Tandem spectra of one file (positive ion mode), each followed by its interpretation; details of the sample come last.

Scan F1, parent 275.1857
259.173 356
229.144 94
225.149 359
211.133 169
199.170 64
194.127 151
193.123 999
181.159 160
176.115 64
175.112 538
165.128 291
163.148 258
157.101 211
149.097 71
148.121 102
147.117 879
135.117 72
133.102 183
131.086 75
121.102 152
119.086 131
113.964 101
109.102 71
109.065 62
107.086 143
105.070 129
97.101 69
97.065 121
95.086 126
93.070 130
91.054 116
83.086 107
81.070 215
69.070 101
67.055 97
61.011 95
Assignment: Ion C14H27O5+, likely [M+H]+ of C14H26O5; structure open. Likely class: Fatty Acyls. It comes off at 4.2 min.
Structure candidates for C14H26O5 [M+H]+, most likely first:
  dimethyl 3-hydroxydodecanedioate, COC(=O)CCCCCCCCC(O)CC(=O)OC, p=0.17
  something else, p=0.83
Annotated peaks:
  229.144 C12H21O4+
  225.149 C13H21O3+
  211.133 C12H19O3+
  199.170 C12H23O2+
  193.123 C12H17O2+
  181.159 C12H21O+
  175.112 C12H15O+
  165.128 C11H17O+
  163.148 C12H19+
  157.101 C12H13+
  149.097 C10H13O+
  147.117 C11H15+
  135.117 C10H15+
  133.102 C10H13+
  131.086 C10H11+
  121.102 C9H13+
  119.086 C9H11+
  109.102 C8H13+
  109.065 C7H9O+
  107.086 C8H11+
  105.070 C8H9+
  97.101 C7H13+
  97.065 C6H9O+
  95.086 C7H11+
  93.070 C7H9+
  91.054 C7H7+
  83.086 C6H11+
  81.070 C6H9+
  69.070 C5H9+
  67.055 C5H7+

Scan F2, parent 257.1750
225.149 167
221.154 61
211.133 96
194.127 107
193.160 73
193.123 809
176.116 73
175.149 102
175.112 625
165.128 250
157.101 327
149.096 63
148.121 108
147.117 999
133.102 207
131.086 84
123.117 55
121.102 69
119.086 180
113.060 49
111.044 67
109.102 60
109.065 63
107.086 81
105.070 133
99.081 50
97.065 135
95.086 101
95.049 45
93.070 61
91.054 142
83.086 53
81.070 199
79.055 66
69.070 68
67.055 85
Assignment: Ion C14H25O4+, likely [M+H]+ of C14H24O4; structure open. Likely class: Fatty Acyls. It comes off at 4.2 min.
Structure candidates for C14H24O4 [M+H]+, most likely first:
  dimethyl (E)-dodec-2-enedioate, COC(=O)C=CCCCCCCCCC(=O)OC, p=0.17
  dimethyl (E)-5,6-dimethyldec-5-enedioate, COC(=O)CCCC(C)=C(C)CCCC(=O)OC, p=0.05
  dimethyl 6-methylideneundecanedioate, C=C(CCCCC(=O)OC)CCCCC(=O)OC, p=0.03
  something else, p=0.75
Annotated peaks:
  225.149 C13H21O3+
  221.154 C14H21O2+
  211.133 C12H19O3+
  193.160 C13H21O+
  193.123 C12H17O2+
  175.149 C13H19+
  175.112 C12H15O+
  165.128 C11H17O+
  157.101 C12H13+
  147.117 C11H15+
  133.102 C10H13+
  131.086 C10H11+
  123.117 C9H15+
  121.102 C9H13+
  119.086 C9H11+
  113.060 C6H9O2+
  111.044 C6H7O2+
  109.102 C8H13+
  109.065 C7H9O+
  107.086 C8H11+
  105.070 C8H9+
  99.081 C6H11O+
  97.065 C6H9O+
  95.086 C7H11+
  95.049 C6H7O+
  93.070 C7H9+
  91.054 C7H7+
  83.086 C6H11+
  81.070 C6H9+
  79.055 C6H7+
  69.070 C5H9+
  67.055 C5H7+

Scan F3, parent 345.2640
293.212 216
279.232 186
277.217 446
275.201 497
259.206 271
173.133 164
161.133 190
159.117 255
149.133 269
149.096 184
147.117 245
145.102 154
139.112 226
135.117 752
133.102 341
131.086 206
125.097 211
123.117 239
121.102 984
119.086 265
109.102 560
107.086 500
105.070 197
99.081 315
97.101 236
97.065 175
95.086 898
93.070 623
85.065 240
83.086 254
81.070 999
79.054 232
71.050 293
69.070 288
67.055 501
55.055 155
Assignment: Level 3: related to FA 18:1;O2, with +CH2O (+30.0106 Da). So [M+H]+ of C19H36O5. The scaffold is a hypothesis. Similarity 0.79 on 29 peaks. It comes off at 4.2 min.
Annotated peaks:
  279.232 C18H31O2+
  173.133 C13H17+
  159.117 C12H15+
  149.133 C11H17+
  149.096 C10H13O+
  147.117 C11H15+
  145.102 C11H13+
  139.112 C9H15O+
  135.117 C10H15+
  131.086 C10H11+
  125.097 C8H13O+
  123.117 C9H15+
  121.102 C9H13+
  119.086 C9H11+
  109.102 C8H13+
  107.086 C8H11+
  105.070 C8H9+
  99.081 C6H11O+
  97.101 C7H13+
  97.065 C6H9O+
  95.086 C7H11+
  93.070 C7H9+
  85.065 C5H9O+
  83.086 C6H11+
  81.070 C6H9+
  79.054 C6H7+
  71.050 C4H7O+
  69.070 C5H9+
  67.055 C5H7+
  55.055 C4H7+

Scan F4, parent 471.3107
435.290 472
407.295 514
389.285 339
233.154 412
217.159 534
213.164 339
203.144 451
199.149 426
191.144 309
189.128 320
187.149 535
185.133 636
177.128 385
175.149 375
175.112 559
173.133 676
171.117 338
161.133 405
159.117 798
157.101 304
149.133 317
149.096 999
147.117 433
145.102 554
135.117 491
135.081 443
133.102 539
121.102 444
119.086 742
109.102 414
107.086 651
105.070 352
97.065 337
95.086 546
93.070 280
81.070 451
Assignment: Ion C29H43O5+, likely [M+H]+ of C29H42O5; structure open. It comes off at 4.2 min.
Structure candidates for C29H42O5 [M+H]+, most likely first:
  C=C1C(O)C(O)CC2(C)C1CCC1(C)C2C2OC2C23OC(=O)C4(CCC(C)(C)CC42)CCC13C, p=0.11
  something else, p=0.89
Annotated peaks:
  435.290 C29H39O3+
  407.295 C28H39O2+
  389.285 C28H37O+
  233.154 C15H21O2+
  217.159 C15H21O+
  213.164 C16H21+
  203.144 C14H19O+
  199.149 C15H19+
  191.144 C13H19O+
  189.128 C13H17O+
  187.149 C14H19+
  185.133 C14H17+
  177.128 C12H17O+
  175.149 C13H19+
  175.112 C12H15O+
  173.133 C13H17+
  171.117 C13H15+
  161.133 C12H17+
  159.117 C12H15+
  157.101 C12H13+
  149.133 C11H17+
  149.096 C10H13O+
  147.117 C11H15+
  145.102 C11H13+
  135.117 C10H15+
  135.081 C9H11O+
  133.102 C10H13+
  121.102 C9H13+
  119.086 C9H11+
  109.102 C8H13+
  107.086 C8H11+
  105.070 C8H9+
  97.065 C6H9O+
  95.086 C7H11+
  93.070 C7H9+
  81.070 C6H9+

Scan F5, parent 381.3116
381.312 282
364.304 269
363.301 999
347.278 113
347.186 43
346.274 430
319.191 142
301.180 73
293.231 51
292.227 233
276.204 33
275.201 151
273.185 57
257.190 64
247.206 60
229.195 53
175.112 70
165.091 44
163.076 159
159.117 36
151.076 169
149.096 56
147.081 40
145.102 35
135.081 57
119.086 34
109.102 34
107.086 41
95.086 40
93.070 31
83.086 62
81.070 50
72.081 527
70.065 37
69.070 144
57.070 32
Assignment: The ion is C22H41N2O3+. It comes off at 4.2 min.
Annotated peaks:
  381.312 C22H41N2O3+ (precursor)
  363.301 C22H39N2O2+
  346.274 C22H36NO2+
  292.227 C18H30NO2+
  247.206 C17H27O+
  175.112 C12H15O+
  165.091 C10H13O2+
  163.076 C10H11O2+
  151.076 C9H11O2+
  149.096 C10H13O+
  135.081 C9H11O+
  107.086 C8H11+
  83.086 C6H11+
  81.070 C6H9+
  72.081 C4H10N+
  69.070 C5H9+

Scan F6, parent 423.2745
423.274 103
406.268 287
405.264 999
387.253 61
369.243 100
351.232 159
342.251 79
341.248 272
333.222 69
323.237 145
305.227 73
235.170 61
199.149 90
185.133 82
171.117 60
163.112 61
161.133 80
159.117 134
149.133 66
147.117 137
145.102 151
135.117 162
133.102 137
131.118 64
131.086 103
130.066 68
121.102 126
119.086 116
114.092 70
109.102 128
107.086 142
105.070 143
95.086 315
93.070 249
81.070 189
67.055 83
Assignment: Ion C24H39O6+, likely [M+H]+ of C24H38O6; structure open. It comes off at 4.2 min.
Annotated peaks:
  423.274 C24H39O6+ (precursor)
  405.264 C24H37O5+
  387.253 C24H35O4+
  369.243 C24H33O3+
  351.232 C24H31O2+
  341.248 C23H33O2+
  333.222 C24H29O+
  323.237 C23H31O+
  305.227 C23H29+
  235.170 C15H23O2+
  199.149 C15H19+
  185.133 C14H17+
  171.117 C13H15+
  163.112 C11H15O+
  161.133 C12H17+
  159.117 C12H15+
  149.133 C11H17+
  147.117 C11H15+
  145.102 C11H13+
  135.117 C10H15+
  133.102 C10H13+
  131.086 C10H11+
  121.102 C9H13+
  119.086 C9H11+
  109.102 C8H13+
  107.086 C8H11+
  105.070 C8H9+
  95.086 C7H11+
  93.070 C7H9+
  81.070 C6H9+
  67.055 C5H7+

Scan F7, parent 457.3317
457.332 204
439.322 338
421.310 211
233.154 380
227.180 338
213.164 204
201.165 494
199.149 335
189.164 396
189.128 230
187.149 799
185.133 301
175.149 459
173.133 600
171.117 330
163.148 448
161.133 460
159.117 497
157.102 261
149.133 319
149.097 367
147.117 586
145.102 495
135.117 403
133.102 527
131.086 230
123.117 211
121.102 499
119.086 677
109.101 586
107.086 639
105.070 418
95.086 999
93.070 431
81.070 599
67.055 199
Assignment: Level 3: related to the [M+H-H2O]+ ion of Asiatic Acid, CC1CCC2(C(=O)O)CCC3(C)C(=CCC4C5(C)CC(O)C(O)C(C)(CO)C5CCC43C)C2C1C, with -CH2 (-14.0157 Da). Ion formula C29H45O4+. The formula is firmer than the structure. It comes off at 4.2 min.
Annotated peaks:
  457.332 C29H45O4+ (precursor)
  439.322 C29H43O3+
  421.310 C29H41O2+
  233.154 C15H21O2+
  213.164 C16H21+
  201.165 C15H21+
  199.149 C15H19+
  189.164 C14H21+
  187.149 C14H19+
  185.133 C14H17+
  175.149 C13H19+
  173.133 C13H17+
  171.117 C13H15+
  163.148 C12H19+
  161.133 C12H17+
  159.117 C12H15+
  157.102 C12H13+
  149.133 C11H17+
  147.117 C11H15+
  145.102 C11H13+
  135.117 C10H15+
  133.102 C10H13+
  131.086 C10H11+
  121.102 C9H13+
  119.086 C9H11+
  109.101 C8H13+
  107.086 C8H11+
  105.070 C8H9+
  95.086 C7H11+
  93.070 C7H9+
  81.070 C6H9+
  67.055 C5H7+

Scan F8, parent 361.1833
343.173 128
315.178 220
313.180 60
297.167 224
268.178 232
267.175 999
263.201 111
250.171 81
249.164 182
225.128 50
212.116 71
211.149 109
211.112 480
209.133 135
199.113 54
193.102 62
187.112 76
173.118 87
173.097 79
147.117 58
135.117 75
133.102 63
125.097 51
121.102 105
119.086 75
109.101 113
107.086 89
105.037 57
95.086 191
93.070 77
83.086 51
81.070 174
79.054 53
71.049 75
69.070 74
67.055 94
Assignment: Tentative composition C21H29O3S+. This ion alone may not settle the call. It comes off at 4.2 min.
Annotated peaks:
  343.173 C21H27O2S+
  315.178 C20H27OS+
  313.180 C20H25O3+
  297.167 C20H25S+
  267.175 C19H23O+
  263.201 C17H27O2+
  249.164 C19H21+
  225.128 C16H17O+
  211.149 C16H19+
  211.112 C15H15O+
  209.133 C16H17+
  199.113 C14H15O+
  193.102 C15H13+
  187.112 C13H15O+
  173.118 C9H17O3+
  173.097 C12H13O+
  147.117 C11H15+
  135.117 C10H15+
  133.102 C10H13+
  125.097 C8H13O+
  121.102 C9H13+
  119.086 C9H11+
  109.101 C8H13+
  107.086 C8H11+
  105.037 C4H9OS+
  95.086 C7H11+
  93.070 C7H9+
  83.086 C6H11+
  81.070 C6H9+
  79.054 C6H7+
  71.049 C4H7O+
  69.070 C5H9+
  67.055 C5H7+

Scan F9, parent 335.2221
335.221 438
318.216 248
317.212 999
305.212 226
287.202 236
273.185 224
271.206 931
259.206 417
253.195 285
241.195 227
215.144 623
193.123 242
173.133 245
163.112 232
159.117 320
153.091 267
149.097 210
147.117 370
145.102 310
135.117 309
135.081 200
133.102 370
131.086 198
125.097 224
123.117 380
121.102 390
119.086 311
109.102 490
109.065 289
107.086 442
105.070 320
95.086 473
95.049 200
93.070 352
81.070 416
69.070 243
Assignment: Ion C20H31O4+, likely [M+H]+ of C20H30O4; structure open. It comes off at 4.2 min.
Structure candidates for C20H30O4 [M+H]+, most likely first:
  Agathic acid, C=C1CCC2C(C)(C(=O)O)CCCC2(C)C1CCC(C)=CC(=O)O, p=0.09
  CC1(C(=O)O)CCCC2(C)C3CCC4CC3(CCC12)CC4C(=O)O, p=0.09
  CC1(C(=O)O)CCCC2(C)C3=CCC4CC3(CCC12)CC4(O)CO, p=0.06
  CC(C)C1=CC23CCC4C(C)(C(=O)O)CCCC4(C)C2CC1OO3, p=0.03
  something else, p=0.73
Annotated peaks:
  335.221 C20H31O4+ (precursor)
  317.212 C20H29O3+
  305.212 C19H29O3+
  287.202 C19H27O2+
  273.185 C18H25O2+
  271.206 C19H27O+
  259.206 C18H27O+
  253.195 C19H25+
  241.195 C18H25+
  215.144 C15H19O+
  193.123 C12H17O2+
  173.133 C13H17+
  163.112 C11H15O+
  159.117 C12H15+
  153.091 C9H13O2+
  149.097 C10H13O+
  147.117 C11H15+
  145.102 C11H13+
  135.117 C10H15+
  135.081 C9H11O+
  133.102 C10H13+
  131.086 C10H11+
  125.097 C8H13O+
  123.117 C9H15+
  121.102 C9H13+
  119.086 C9H11+
  109.102 C8H13+
  109.065 C7H9O+
  107.086 C8H11+
  105.070 C8H9+
  95.086 C7H11+
  95.049 C6H7O+
  93.070 C7H9+
  81.070 C6H9+
  69.070 C5H9+

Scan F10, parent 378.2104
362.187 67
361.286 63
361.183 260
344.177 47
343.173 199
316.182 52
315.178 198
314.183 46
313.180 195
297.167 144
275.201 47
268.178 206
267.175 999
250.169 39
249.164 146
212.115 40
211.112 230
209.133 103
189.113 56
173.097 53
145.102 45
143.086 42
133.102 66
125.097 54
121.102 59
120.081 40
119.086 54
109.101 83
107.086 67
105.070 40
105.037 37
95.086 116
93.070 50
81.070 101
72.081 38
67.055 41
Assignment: Tentative composition C21H32NO3S+. It comes off at 4.2 min.
Annotated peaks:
  361.183 C21H29O3S+
  343.173 C21H27O2S+
  315.178 C20H27OS+
  313.180 C20H25O3+
  297.167 C20H25S+
  275.201 C18H27O2+
  267.175 C19H23O+
  249.164 C19H21+
  211.112 C15H15O+
  209.133 C16H17+
  173.097 C12H13O+
  145.102 C11H13+
  143.086 C11H11+
  133.102 C10H13+
  125.097 C8H13O+
  121.102 C9H13+
  119.086 C9H11+
  109.101 C8H13+
  107.086 C8H11+
  105.070 C8H9+
  95.086 C7H11+
  93.070 C7H9+
  81.070 C6H9+
  67.055 C5H7+

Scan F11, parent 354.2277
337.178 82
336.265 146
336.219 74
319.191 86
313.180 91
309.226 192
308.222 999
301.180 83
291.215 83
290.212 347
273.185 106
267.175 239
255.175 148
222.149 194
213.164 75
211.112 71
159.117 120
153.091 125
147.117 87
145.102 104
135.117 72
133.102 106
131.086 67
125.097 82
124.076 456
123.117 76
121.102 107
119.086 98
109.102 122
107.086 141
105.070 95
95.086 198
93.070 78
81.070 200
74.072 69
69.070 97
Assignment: The ion is C19H32NO5+. It comes off at 4.2 min.
Annotated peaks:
  336.219 C19H30NO4+
  319.191 C19H27O4+
  308.222 C18H30NO3+
  301.180 C19H25O3+
  290.212 C18H28NO2+
  273.185 C18H25O2+
  255.175 C18H23O+
  222.149 C13H20NO2+
  213.164 C16H21+
  159.117 C12H15+
  153.091 C9H13O2+
  147.117 C11H15+
  145.102 C11H13+
  135.117 C10H15+
  133.102 C10H13+
  131.086 C10H11+
  125.097 C8H13O+
  124.076 C7H10NO+
  123.117 C9H15+
  121.102 C9H13+
  119.086 C9H11+
  109.102 C8H13+
  107.086 C8H11+
  105.070 C8H9+
  95.086 C7H11+
  93.070 C7H9+
  81.070 C6H9+
  69.070 C5H9+

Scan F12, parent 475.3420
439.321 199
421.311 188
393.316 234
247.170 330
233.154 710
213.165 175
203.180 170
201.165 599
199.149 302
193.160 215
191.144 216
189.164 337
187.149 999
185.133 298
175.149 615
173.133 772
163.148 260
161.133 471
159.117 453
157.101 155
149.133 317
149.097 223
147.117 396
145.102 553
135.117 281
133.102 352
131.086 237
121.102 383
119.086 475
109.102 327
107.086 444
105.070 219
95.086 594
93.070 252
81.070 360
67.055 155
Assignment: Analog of ilexgeninA (CC1CCC2(C(=O)O)CCC3(C)C(=CCC4C5(C)CCC(O)C(C)(C(=O)O)C5CCC43C)C2C1(C)O); mass difference -27.9949, -CO. So [M+H]+ of C29H46O5. The formula is firmer than the structure. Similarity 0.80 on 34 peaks. It comes off at 4.2 min.
Annotated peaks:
  439.321 C29H43O3+
  421.311 C29H41O2+
  393.316 C28H41O+
  247.170 C16H23O2+
  213.165 C16H21+
  201.165 C15H21+
  199.149 C15H19+
  193.160 C13H21O+
  191.144 C13H19O+
  189.164 C14H21+
  187.149 C14H19+
  185.133 C14H17+
  175.149 C13H19+
  173.133 C13H17+
  163.148 C12H19+
  161.133 C12H17+
  159.117 C12H15+
  157.101 C12H13+
  149.133 C11H17+
  147.117 C11H15+
  145.102 C11H13+
  135.117 C10H15+
  133.102 C10H13+
  131.086 C10H11+
  121.102 C9H13+
  119.086 C9H11+
  109.102 C8H13+
  107.086 C8H11+
  105.070 C8H9+
  95.086 C7H11+
  93.070 C7H9+
  81.070 C6H9+

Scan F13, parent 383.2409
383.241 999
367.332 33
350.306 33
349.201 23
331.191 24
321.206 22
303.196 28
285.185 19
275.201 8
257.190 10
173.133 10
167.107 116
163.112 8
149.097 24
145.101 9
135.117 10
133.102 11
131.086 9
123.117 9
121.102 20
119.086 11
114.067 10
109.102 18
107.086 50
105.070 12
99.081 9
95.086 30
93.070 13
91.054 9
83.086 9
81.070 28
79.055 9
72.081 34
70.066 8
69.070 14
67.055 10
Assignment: The ion is C19H36NaO6+. This ion alone may not settle the call. It comes off at 4.3 min.
Annotated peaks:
  383.241 C19H36NaO6+ (precursor)
  275.201 C18H27O2+
  257.190 C18H25O+
  173.133 C13H17+
  167.107 C10H15O2+
  163.112 C11H15O+
  149.097 C10H13O+
  145.101 C11H13+
  135.117 C10H15+
  133.102 C10H13+
  131.086 C10H11+
  123.117 C9H15+
  121.102 C9H13+
  119.086 C9H11+
  109.102 C8H13+
  107.086 C8H11+
  105.070 C8H9+
  99.081 C6H11O+
  95.086 C7H11+
  93.070 C7H9+
  91.054 C7H7+
  83.086 C6H11+
  81.070 C6H9+
  79.055 C6H7+
  69.070 C5H9+
  67.055 C5H7+

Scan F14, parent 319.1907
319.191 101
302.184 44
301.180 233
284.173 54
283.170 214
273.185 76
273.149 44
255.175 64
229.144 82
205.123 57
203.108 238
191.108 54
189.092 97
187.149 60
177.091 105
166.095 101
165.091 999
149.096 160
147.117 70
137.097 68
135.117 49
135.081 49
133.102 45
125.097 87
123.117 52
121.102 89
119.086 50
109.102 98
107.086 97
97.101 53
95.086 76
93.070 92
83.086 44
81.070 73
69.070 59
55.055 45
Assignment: The ion is C19H27O4+. It comes off at 4.3 min.
Annotated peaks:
  319.191 C19H27O4+ (precursor)
  301.180 C19H25O3+
  283.170 C19H23O2+
  273.185 C18H25O2+
  273.149 C17H21O3+
  255.175 C18H23O+
  229.144 C12H21O4+
  205.123 C13H17O2+
  203.108 C13H15O2+
  191.108 C12H15O2+
  189.092 C12H13O2+
  187.149 C14H19+
  177.091 C11H13O2+
  165.091 C10H13O2+
  149.096 C10H13O+
  147.117 C11H15+
  137.097 C9H13O+
  135.117 C10H15+
  135.081 C9H11O+
  133.102 C10H13+
  125.097 C8H13O+
  123.117 C9H15+
  121.102 C9H13+
  119.086 C9H11+
  109.102 C8H13+
  107.086 C8H11+
  97.101 C7H13+
  95.086 C7H11+
  93.070 C7H9+
  83.086 C6H11+
  81.070 C6H9+
  69.070 C5H9+
  55.055 C4H7+

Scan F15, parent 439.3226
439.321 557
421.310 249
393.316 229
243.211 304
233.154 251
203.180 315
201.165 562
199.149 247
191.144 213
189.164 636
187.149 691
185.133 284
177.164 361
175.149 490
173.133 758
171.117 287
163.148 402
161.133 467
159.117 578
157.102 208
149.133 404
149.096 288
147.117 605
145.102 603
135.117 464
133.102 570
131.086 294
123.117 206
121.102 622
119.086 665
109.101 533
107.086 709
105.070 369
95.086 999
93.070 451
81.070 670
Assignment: The ion is C29H43O3+. It comes off at 4.3 min.
Annotated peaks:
  439.321 C29H43O3+ (precursor)
  421.310 C29H41O2+
  393.316 C28H41O+
  243.211 C18H27+
  233.154 C15H21O2+
  203.180 C15H23+
  201.165 C15H21+
  199.149 C15H19+
  191.144 C13H19O+
  189.164 C14H21+
  187.149 C14H19+
  185.133 C14H17+
  177.164 C13H21+
  175.149 C13H19+
  173.133 C13H17+
  171.117 C13H15+
  163.148 C12H19+
  161.133 C12H17+
  159.117 C12H15+
  157.102 C12H13+
  149.133 C11H17+
  149.096 C10H13O+
  147.117 C11H15+
  145.102 C11H13+
  135.117 C10H15+
  133.102 C10H13+
  131.086 C10H11+
  123.117 C9H15+
  121.102 C9H13+
  119.086 C9H11+
  109.101 C8H13+
  107.086 C8H11+
  105.070 C8H9+
  95.086 C7H11+
  93.070 C7H9+
  81.070 C6H9+

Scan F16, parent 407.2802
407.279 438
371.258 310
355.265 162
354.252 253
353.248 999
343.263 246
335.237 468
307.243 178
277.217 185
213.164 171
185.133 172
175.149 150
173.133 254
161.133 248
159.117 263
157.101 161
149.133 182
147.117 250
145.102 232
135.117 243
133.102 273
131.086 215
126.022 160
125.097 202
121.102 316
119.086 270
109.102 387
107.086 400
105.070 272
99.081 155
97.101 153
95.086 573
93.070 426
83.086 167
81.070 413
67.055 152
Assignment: Ion C24H39O5+, likely [M+H]+ of C24H38O5; structure open. Likely class: Steroids and steroid derivatives. It comes off at 4.3 min.
Structure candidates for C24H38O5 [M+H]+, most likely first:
  CC(CCC(=O)O)C1CCC2C3C(=O)C(O)C4CC(O)CCC4(C)C3CCC12C, p=0.14
  3alpha,12beta-Dihydroxy-11-oxo-5beta-cholan-24-oic Acid, CC(CCC(=O)O)C1CCC2C3CCC4CC(O)CCC4(C)C3C(=O)C(O)C12C, p=0.06
  7-Ketodeoxycholic acid, CC(CCC(=O)O)C1CCC2C3C(=O)CC4CC(O)CCC4(C)C3CC(O)C12C, p=0.04
  CC(CCC(=O)O)C1CCC2C3CCC4CC(O)CCC4(C)C3CC(=O)OC12C, p=0.04
  something else, p=0.72
Annotated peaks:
  407.279 C24H39O5+ (precursor)
  371.258 C24H35O3+
  353.248 C24H33O2+
  343.263 C23H35O2+
  335.237 C24H31O+
  307.243 C23H31+
  277.217 C18H29O2+
  213.164 C16H21+
  185.133 C14H17+
  175.149 C13H19+
  173.133 C13H17+
  161.133 C12H17+
  159.117 C12H15+
  157.101 C12H13+
  149.133 C11H17+
  147.117 C11H15+
  145.102 C11H13+
  135.117 C10H15+
  133.102 C10H13+
  131.086 C10H11+
  125.097 C8H13O+
  121.102 C9H13+
  119.086 C9H11+
  109.102 C8H13+
  107.086 C8H11+
  105.070 C8H9+
  99.081 C6H11O+
  97.101 C7H13+
  95.086 C7H11+
  93.070 C7H9+
  83.086 C6H11+
  81.070 C6H9+
  67.055 C5H7+

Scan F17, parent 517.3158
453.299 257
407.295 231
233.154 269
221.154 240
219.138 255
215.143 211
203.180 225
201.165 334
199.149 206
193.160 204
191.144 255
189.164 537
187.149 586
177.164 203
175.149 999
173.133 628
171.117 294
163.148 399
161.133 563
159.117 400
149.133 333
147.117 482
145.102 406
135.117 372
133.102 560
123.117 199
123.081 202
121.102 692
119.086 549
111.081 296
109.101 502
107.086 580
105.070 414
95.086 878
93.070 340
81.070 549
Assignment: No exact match. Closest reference: ilexgeninA, CC1CCC2(C(=O)O)CCC3(C)C(=CCC4C5(C)CCC(O)C(C)(C(=O)O)C5CCC43C)C2C1(C)O ([M+H]+ 503.3367), shifted by +13.9793 (+O -H2). So [M+H]+ of C30H44O7. Suggests CH2 oxidized to a carbonyl. The link is tentative. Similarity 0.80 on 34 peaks. It comes off at 4.3 min.
Annotated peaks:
  453.299 C29H41O4+
  407.295 C28H39O2+
  233.154 C15H21O2+
  221.154 C14H21O2+
  219.138 C14H19O2+
  215.143 C15H19O+
  201.165 C15H21+
  199.149 C15H19+
  193.160 C13H21O+
  191.144 C13H19O+
  189.164 C14H21+
  187.149 C14H19+
  177.164 C13H21+
  175.149 C13H19+
  173.133 C13H17+
  171.117 C13H15+
  163.148 C12H19+
  161.133 C12H17+
  159.117 C12H15+
  149.133 C11H17+
  147.117 C11H15+
  145.102 C11H13+
  135.117 C10H15+
  133.102 C10H13+
  123.081 C8H11O+
  121.102 C9H13+
  119.086 C9H11+
  109.101 C8H13+
  107.086 C8H11+
  105.070 C8H9+
  95.086 C7H11+
  93.070 C7H9+
  81.070 C6H9+

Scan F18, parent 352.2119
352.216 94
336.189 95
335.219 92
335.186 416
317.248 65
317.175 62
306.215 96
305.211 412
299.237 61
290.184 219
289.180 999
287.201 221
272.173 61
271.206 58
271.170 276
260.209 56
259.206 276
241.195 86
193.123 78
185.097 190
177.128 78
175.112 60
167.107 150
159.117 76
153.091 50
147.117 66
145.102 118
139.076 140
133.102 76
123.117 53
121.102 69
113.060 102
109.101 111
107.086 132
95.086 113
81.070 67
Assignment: Ion C19H30NO5+, likely [M+NH4]+ of C19H26O5; structure open. It comes off at 4.3 min.
Annotated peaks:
  352.216 C19H30NO5+ (precursor)
  335.186 C19H27O5+
  317.175 C19H25O4+
  289.180 C18H25O3+
  271.170 C18H23O2+
  259.206 C18H27O+
  241.195 C18H25+
  193.123 C12H17O2+
  185.097 C13H13O+
  177.128 C12H17O+
  175.112 C12H15O+
  167.107 C10H15O2+
  159.117 C12H15+
  153.091 C9H13O2+
  147.117 C11H15+
  145.102 C11H13+
  139.076 C8H11O2+
  133.102 C10H13+
  123.117 C9H15+
  121.102 C9H13+
  113.060 C6H9O2+
  109.101 C8H13+
  107.086 C8H11+
  95.086 C7H11+
  81.070 C6H9+

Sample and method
Organism or sample type: Mus musculus
Acquired on: Q-Exactive
Sample: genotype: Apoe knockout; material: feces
Study: ApoEKO IHC mousegut
MassIVE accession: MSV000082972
